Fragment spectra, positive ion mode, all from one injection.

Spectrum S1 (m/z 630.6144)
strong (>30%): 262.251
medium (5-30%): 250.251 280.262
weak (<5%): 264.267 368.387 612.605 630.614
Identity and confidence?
Composition C42H80NO2+; not identified further. Likely class: Fatty Acyls. (p = 1.00). RT = 3785 s.
Assigned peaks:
630.614 = C42H80NO2+ precursor
612.605 = C42H78NO+ loss of H2O
280.262 = C18H34NO+
264.267 = C18H34N+
262.251 = C18H32N+
250.251 = C17H32N+

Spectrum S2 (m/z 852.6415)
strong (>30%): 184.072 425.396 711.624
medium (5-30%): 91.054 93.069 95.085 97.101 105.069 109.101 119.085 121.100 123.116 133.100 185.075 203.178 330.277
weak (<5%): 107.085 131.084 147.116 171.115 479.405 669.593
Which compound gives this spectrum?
Composition C49H91NO8P+; not identified further. Likely class: Glycerophospholipids. (p = 0.99). RT = 3805 s.
Assigned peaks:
711.624 = C47H83O4+
425.396 = C27H53O3+
330.277 = C22H36NO+
203.178 = C15H23+
184.072 = C5H15NO4P+
147.116 = C11H15+
133.100 = C10H13+
131.084 = C10H11+
123.116 = C9H15+
121.100 = C9H13+
119.085 = C9H11+
109.101 = C8H13+
107.085 = C8H11+
105.069 = C8H9+
97.101 = C7H13+
95.085 = C7H11+
93.069 = C7H9+
91.054 = C7H7+

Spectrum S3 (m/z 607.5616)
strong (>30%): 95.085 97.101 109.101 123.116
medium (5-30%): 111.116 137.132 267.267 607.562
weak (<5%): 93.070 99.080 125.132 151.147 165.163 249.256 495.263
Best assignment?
Composition C39H75O4+; not identified further. Likely class: Glycerolipids. (p = 1.00). RT = 3823 s.
Assigned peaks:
607.562 = C39H75O4+ precursor
267.267 = C18H35O+
249.256 = C18H33+
151.147 = C11H19+
137.132 = C10H17+
123.116 = C9H15+
111.116 = C8H15+
109.101 = C8H13+
97.101 = C7H13+
95.085 = C7H11+

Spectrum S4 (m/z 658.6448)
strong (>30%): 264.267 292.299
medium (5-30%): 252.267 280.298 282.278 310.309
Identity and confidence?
Lipid: Cer 44:2;O2 (C44H85NO3, [M+H-H2O]+). Only the total of carbons and double bonds is known. RT = 3858 s.
Assigned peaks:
310.309 = C20H40NO+
292.299 = C20H38N+
282.278 = C18H36NO+
280.298 = C19H38N+
264.267 = C18H34N+
252.267 = C17H34N+

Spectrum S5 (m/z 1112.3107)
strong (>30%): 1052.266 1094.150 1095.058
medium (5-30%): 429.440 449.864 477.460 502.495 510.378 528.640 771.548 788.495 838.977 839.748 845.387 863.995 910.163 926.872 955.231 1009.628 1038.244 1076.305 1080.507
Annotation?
No confident match or formula. RT = 3911 s

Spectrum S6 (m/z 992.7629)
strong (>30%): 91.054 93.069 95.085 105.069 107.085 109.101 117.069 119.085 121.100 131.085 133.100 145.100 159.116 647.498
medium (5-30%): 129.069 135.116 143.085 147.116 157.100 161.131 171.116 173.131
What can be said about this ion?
[M+NH4]+ of TG 62:14, C65H98O6 (rule-based lipid annotation). RT = 4022 s.
Assigned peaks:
647.498 = C43H67O4+
173.131 = C13H17+
171.116 = C13H15+
161.131 = C12H17+
159.116 = C12H15+
157.100 = C12H13+
147.116 = C11H15+
145.100 = C11H13+
143.085 = C11H11+
135.116 = C10H15+
133.100 = C10H13+
131.085 = C10H11+
129.069 = C10H9+
121.100 = C9H13+
119.085 = C9H11+
117.069 = C9H9+
109.101 = C8H13+
107.085 = C8H11+
105.069 = C8H9+
95.085 = C7H11+
93.069 = C7H9+
91.054 = C7H7+

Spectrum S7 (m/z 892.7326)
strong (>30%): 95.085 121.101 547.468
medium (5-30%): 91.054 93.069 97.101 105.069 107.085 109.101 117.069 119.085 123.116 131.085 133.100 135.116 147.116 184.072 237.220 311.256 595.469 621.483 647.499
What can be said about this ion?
[M+NH4]+ of TG 54:8, C57H94O6 (rule-based lipid annotation). Only the total of carbons and double bonds is known. RT = 4045 s.
Assigned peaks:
647.499 = C43H67O4+
621.483 = C41H65O4+
595.469 = C39H63O4+
547.468 = C35H63O4+
311.256 = C19H35O3+
237.220 = C16H29O+
147.116 = C11H15+
135.116 = C10H15+
133.100 = C10H13+
131.085 = C10H11+
123.116 = C9H15+
121.101 = C9H13+
119.085 = C9H11+
117.069 = C9H9+
109.101 = C8H13+
107.085 = C8H11+
105.069 = C8H9+
97.101 = C7H13+
95.085 = C7H11+
93.069 = C7H9+
91.054 = C7H7+

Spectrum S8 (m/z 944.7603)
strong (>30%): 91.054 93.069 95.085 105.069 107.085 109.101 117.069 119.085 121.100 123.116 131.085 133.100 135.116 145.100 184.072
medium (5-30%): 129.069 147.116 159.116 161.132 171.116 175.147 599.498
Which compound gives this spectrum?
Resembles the [M+NH4]+ spectrum of TG 58:8 (m/z 948.8015); the precursor differs by -H4. 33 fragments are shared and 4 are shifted. Ion C61H102NO6+, neutral C61H98O6. Reads as four fewer hydrogens (two more double bonds or rings). The link is tentative. RT = 4060 s.
Assigned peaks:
175.147 = C13H19+
171.116 = C13H15+
161.132 = C12H17+
159.116 = C12H15+
147.116 = C11H15+
145.100 = C11H13+
135.116 = C10H15+
133.100 = C10H13+
131.085 = C10H11+
129.069 = C10H9+
123.116 = C9H15+
121.100 = C9H13+
119.085 = C9H11+
117.069 = C9H9+
109.101 = C8H13+
107.085 = C8H11+
105.069 = C8H9+
95.085 = C7H11+
93.069 = C7H9+
91.054 = C7H7+

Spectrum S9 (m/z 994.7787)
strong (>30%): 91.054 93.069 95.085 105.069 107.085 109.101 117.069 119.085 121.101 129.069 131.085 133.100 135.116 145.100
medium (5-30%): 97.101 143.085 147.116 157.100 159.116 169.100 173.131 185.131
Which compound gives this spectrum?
Tentative composition C65H104NO6+. RT = 4077 s.
Assigned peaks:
185.131 = C14H17+
173.131 = C13H17+
169.100 = C13H13+
159.116 = C12H15+
157.100 = C12H13+
147.116 = C11H15+
145.100 = C11H13+
143.085 = C11H11+
135.116 = C10H15+
133.100 = C10H13+
131.085 = C10H11+
129.069 = C10H9+
121.101 = C9H13+
119.085 = C9H11+
117.069 = C9H9+
109.101 = C8H13+
107.085 = C8H11+
105.069 = C8H9+
97.101 = C7H13+
95.085 = C7H11+
93.069 = C7H9+
91.054 = C7H7+

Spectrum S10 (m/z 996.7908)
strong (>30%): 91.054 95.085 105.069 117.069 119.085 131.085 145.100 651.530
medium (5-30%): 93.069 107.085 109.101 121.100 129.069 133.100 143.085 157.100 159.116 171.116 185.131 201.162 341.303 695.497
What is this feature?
Level 3: TG 62:12 | C65H102O6 | [M+NH4]+. RT = 4142 s.
Assigned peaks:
695.497 = C47H67O4+
651.530 = C43H71O4+
341.303 = C21H41O3+
201.162 = C15H21+
185.131 = C14H17+
171.116 = C13H15+
159.116 = C12H15+
157.100 = C12H13+
145.100 = C11H13+
143.085 = C11H11+
133.100 = C10H13+
131.085 = C10H11+
129.069 = C10H9+
121.100 = C9H13+
119.085 = C9H11+
117.069 = C9H9+
109.101 = C8H13+
107.085 = C8H11+
105.069 = C8H9+
95.085 = C7H11+
93.069 = C7H9+
91.054 = C7H7+

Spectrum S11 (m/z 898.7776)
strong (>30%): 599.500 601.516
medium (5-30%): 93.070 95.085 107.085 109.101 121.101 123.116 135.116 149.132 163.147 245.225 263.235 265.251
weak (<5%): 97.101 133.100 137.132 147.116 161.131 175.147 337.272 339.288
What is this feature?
Level 3: TG 54:5 | C57H100O6 | [M+NH4]+. Sum composition; the individual chains are not resolved. RT = 4155 s.
Assigned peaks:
601.516 = C39H69O4+
599.500 = C39H67O4+
339.288 = C21H39O3+
337.272 = C21H37O3+
265.251 = C18H33O+
263.235 = C18H31O+
245.225 = C18H29+
175.147 = C13H19+
163.147 = C12H19+
161.131 = C12H17+
149.132 = C11H17+
147.116 = C11H15+
137.132 = C10H17+
135.116 = C10H15+
133.100 = C10H13+
123.116 = C9H15+
121.101 = C9H13+
109.101 = C8H13+
107.085 = C8H11+
97.101 = C7H13+
95.085 = C7H11+
93.070 = C7H9+

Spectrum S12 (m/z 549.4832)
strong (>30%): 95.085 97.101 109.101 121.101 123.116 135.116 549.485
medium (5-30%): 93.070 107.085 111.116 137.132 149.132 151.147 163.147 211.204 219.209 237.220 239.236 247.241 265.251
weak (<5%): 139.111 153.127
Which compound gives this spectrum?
Composition C35H65O4+; not identified further. Likely class: Glycerolipids. (p = 0.99). RT = 4184 s.
Assigned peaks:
549.485 = C35H65O4+ precursor
265.251 = C18H33O+
247.241 = C18H31+
239.236 = C16H31O+
237.220 = C16H29O+
219.209 = C16H27+
211.204 = C14H27O+
163.147 = C12H19+
153.127 = C10H17O+
151.147 = C11H19+
149.132 = C11H17+
139.111 = C9H15O+
137.132 = C10H17+
135.116 = C10H15+
123.116 = C9H15+
121.101 = C9H13+
111.116 = C8H15+
109.101 = C8H13+
107.085 = C8H11+
97.101 = C7H13+
95.085 = C7H11+
93.070 = C7H9+

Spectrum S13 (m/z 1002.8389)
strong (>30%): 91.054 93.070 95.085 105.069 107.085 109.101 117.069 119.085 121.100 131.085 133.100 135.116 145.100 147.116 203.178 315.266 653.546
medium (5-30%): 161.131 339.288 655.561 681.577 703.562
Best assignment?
Level 3: TG 62:9 | C65H108O6 | [M+NH4]+. RT = 4212 s.
Assigned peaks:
703.562 = C47H75O4+
681.577 = C45H77O4+
655.561 = C43H75O4+
653.546 = C43H73O4+
339.288 = C21H39O3+
315.266 = C22H35O+
203.178 = C15H23+
161.131 = C12H17+
147.116 = C11H15+
145.100 = C11H13+
135.116 = C10H15+
133.100 = C10H13+
131.085 = C10H11+
121.100 = C9H13+
119.085 = C9H11+
117.069 = C9H9+
109.101 = C8H13+
107.085 = C8H11+
105.069 = C8H9+
95.085 = C7H11+
93.070 = C7H9+
91.054 = C7H7+

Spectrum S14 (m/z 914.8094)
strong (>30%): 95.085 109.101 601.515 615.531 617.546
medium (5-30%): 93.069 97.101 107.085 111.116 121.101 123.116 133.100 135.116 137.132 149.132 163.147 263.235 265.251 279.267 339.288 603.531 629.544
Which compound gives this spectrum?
Level 3: TG 55:4 | C58H104O6 | [M+NH4]+. RT = 4222 s.
Assigned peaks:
617.546 = C40H73O4+
615.531 = C40H71O4+
603.531 = C39H71O4+
601.515 = C39H69O4+
339.288 = C21H39O3+
279.267 = C19H35O+
265.251 = C18H33O+
263.235 = C18H31O+
163.147 = C12H19+
149.132 = C11H17+
137.132 = C10H17+
135.116 = C10H15+
133.100 = C10H13+
123.116 = C9H15+
121.101 = C9H13+
111.116 = C8H15+
109.101 = C8H13+
107.085 = C8H11+
97.101 = C7H13+
95.085 = C7H11+
93.069 = C7H9+

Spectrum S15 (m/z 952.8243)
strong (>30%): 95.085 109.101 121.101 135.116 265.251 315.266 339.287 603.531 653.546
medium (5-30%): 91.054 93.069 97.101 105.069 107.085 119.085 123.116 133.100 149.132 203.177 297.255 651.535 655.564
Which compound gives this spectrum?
Lipid: TG 58:6 (C61H106O6, [M+NH4]+). RT = 4229 s.
Assigned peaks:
655.564 = C43H75O4+
653.546 = C43H73O4+
603.531 = C39H71O4+
339.287 = C21H39O3+
315.266 = C22H35O+
297.255 = C22H33+
265.251 = C18H33O+
149.132 = C11H17+
135.116 = C10H15+
133.100 = C10H13+
123.116 = C9H15+
121.101 = C9H13+
119.085 = C9H11+
109.101 = C8H13+
107.085 = C8H11+
105.069 = C8H9+
97.101 = C7H13+
95.085 = C7H11+
93.069 = C7H9+
91.054 = C7H7+

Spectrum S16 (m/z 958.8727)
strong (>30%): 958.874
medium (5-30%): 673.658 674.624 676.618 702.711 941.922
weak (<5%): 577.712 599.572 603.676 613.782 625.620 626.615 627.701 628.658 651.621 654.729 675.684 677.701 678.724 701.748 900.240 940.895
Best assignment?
Composition C61H116NO6+; not identified further. (p = 0.94). RT = 4237 s.
Assigned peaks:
958.874 = C61H116NO6+ precursor
702.711 = C47H92NO2+
701.748 = C49H97O+
676.618 = C43H82NO4+
674.624 = C40H84NO6+
603.676 = C43H87+
599.572 = C41H75O2+

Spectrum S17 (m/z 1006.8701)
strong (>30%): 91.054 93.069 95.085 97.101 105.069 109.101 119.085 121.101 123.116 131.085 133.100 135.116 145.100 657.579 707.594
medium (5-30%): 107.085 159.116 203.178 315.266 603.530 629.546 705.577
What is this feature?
Level 3: TG 62:7 | C65H112O6 | [M+NH4]+. RT = 4280 s.
Assigned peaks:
707.594 = C47H79O4+
705.577 = C47H77O4+
657.579 = C43H77O4+
629.546 = C41H73O4+
603.530 = C39H71O4+
315.266 = C22H35O+
203.178 = C15H23+
159.116 = C12H15+
145.100 = C11H13+
135.116 = C10H15+
133.100 = C10H13+
131.085 = C10H11+
123.116 = C9H15+
121.101 = C9H13+
119.085 = C9H11+
109.101 = C8H13+
107.085 = C8H11+
105.069 = C8H9+
97.101 = C7H13+
95.085 = C7H11+
93.069 = C7H9+
91.054 = C7H7+

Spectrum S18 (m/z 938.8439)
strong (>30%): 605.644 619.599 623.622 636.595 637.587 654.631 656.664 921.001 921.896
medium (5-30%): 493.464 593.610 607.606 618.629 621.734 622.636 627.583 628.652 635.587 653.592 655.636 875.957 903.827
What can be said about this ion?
No confident match or formula. RT = 4302 s

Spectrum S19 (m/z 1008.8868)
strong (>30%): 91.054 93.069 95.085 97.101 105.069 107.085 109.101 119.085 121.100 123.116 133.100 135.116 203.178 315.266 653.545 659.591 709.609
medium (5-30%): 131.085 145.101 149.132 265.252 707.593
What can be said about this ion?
[M+NH4]+ of TG 62:6, C65H114O6 (rule-based lipid annotation). RT = 4315 s.
Assigned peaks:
709.609 = C47H81O4+
707.593 = C47H79O4+
659.591 = C43H79O4+
653.545 = C43H73O4+
315.266 = C22H35O+
265.252 = C18H33O+
203.178 = C15H23+
149.132 = C11H17+
145.101 = C11H13+
135.116 = C10H15+
133.100 = C10H13+
131.085 = C10H11+
123.116 = C9H15+
121.100 = C9H13+
119.085 = C9H11+
109.101 = C8H13+
107.085 = C8H11+
105.069 = C8H9+
97.101 = C7H13+
95.085 = C7H11+
93.069 = C7H9+
91.054 = C7H7+

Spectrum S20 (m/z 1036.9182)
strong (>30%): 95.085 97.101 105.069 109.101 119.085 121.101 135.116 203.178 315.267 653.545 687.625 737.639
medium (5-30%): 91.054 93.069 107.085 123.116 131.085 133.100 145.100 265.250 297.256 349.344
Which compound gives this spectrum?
Ion C67H122NO6+, likely [M+NH4]+ of C67H118O6; structure open. Likely class: Glycerolipids. (p = 0.96). RT = 4350 s.
Assigned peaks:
737.639 = C49H85O4+
687.625 = C45H83O4+
653.545 = C43H73O4+
349.344 = C24H45O+
315.267 = C22H35O+
297.256 = C22H33+
265.250 = C18H33O+
203.178 = C15H23+
145.100 = C11H13+
135.116 = C10H15+
133.100 = C10H13+
131.085 = C10H11+
123.116 = C9H15+
121.101 = C9H13+
119.085 = C9H11+
109.101 = C8H13+
107.085 = C8H11+
105.069 = C8H9+
97.101 = C7H13+
95.085 = C7H11+
93.069 = C7H9+
91.054 = C7H7+

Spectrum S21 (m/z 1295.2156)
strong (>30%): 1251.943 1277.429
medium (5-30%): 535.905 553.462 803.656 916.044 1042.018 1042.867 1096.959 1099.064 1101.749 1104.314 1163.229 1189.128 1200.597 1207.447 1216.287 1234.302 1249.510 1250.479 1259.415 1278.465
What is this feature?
No confident match or formula. RT = 4363 s

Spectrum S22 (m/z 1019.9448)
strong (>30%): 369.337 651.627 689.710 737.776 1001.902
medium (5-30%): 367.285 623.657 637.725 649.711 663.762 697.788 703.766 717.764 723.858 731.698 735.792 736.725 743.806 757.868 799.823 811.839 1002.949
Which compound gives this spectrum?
No confident match or formula. RT = 4368 s

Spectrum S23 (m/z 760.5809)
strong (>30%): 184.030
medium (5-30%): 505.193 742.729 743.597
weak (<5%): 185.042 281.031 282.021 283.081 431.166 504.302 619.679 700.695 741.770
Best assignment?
Composition C42H83NO8P+; not identified further. (p = 0.97). RT = 4787 s

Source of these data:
Species: Mus musculus
MS platform: LTQ Orbitrap Velos Pro
Material: lung
Method: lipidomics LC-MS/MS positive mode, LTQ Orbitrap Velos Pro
Time: 7 days
Project: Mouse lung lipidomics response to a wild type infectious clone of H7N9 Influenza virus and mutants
